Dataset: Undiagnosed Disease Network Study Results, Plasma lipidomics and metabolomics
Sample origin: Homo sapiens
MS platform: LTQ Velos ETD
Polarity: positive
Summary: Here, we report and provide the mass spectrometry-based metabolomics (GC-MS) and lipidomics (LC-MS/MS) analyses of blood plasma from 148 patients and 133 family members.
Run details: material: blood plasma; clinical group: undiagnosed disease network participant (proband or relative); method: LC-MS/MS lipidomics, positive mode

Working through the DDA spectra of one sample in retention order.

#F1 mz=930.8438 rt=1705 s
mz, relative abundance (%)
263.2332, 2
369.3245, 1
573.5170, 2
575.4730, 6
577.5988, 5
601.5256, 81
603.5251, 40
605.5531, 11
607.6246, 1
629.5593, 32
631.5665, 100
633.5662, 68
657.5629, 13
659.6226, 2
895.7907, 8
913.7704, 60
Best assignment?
The ion is C59H112NO6+. Estimated probability 1.00.
Assigned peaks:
  631.5665 C41H75O4+
  633.5662 C40H75NO4+•

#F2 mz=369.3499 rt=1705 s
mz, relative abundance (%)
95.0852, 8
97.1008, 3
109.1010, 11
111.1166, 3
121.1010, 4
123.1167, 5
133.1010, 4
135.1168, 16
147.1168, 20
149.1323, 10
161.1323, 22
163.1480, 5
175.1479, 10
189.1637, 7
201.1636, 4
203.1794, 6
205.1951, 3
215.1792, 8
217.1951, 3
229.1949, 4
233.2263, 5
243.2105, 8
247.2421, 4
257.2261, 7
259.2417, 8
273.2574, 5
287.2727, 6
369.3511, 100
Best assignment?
The ion is C27H45+. Estimated probability 1.00.
Assigned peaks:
  95.0852 C7H11+
  97.1008 C7H13+
  109.1010 C8H13+
  111.1166 C8H15+
  121.1010 C9H13+
  123.1167 C9H15+
  133.1010 C10H13+
  135.1168 C10H15+
  147.1168 C11H15+
  149.1323 C11H17+
  161.1323 C12H17+
  163.1480 C12H19+
  175.1479 C13H19+ (C14H26 lost)
  189.1637 C14H21+ (C13H24 lost)
  201.1636 C15H21+ (C12H24 lost)
  203.1794 C15H23+ (C12H22 lost)
  205.1951 C15H25+ (C12H20 lost)
  215.1792 C16H23+ (C11H22 lost)
  217.1951 C16H25+ (C11H20 lost)
  229.1949 C17H25+ (C10H20 lost)
  233.2263 C17H29+ (C10H16 lost)
  243.2105 C18H27+ (C9H18 lost)
  247.2421 C18H31+ (C9H14 lost)
  257.2261 C19H29+ (C8H16 lost)
  259.2417 C19H31+ (C8H14 lost)
  273.2574 C20H33+ (C7H12 lost)
  287.2727 C21H35+ (C6H10 lost)
  369.3511 C27H45+ (precursor)

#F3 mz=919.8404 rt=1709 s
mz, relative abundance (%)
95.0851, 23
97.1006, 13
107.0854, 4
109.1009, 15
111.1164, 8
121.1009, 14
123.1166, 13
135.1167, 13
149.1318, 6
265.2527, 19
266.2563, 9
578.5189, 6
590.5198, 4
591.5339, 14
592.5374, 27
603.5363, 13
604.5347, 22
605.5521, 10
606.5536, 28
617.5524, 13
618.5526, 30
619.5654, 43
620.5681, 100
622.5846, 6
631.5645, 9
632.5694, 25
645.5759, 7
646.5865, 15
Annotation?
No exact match. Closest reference: TG 53:2 ([M+NH4]+ 890.8171), shifted by +29.0265 (+CH3N). Formula C57H107NO6, [M+NH4]+. The scaffold is a hypothesis.
Assigned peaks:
  95.0851 C7H11+
  97.1006 C7H13+
  107.0854 C8H11+
  109.1009 C8H13+
  111.1164 C8H15+
  121.1009 C9H13+
  123.1166 C9H15+
  135.1167 C10H15+
  149.1318 C11H17+
  265.2527 C18H33O+
  591.5339 C38H71O4+
  603.5363 C39H71O4+
  605.5521 C39H73O4+
  617.5524 C40H73O4+
  619.5654 C40H75O4+
  631.5645 C41H75O4+
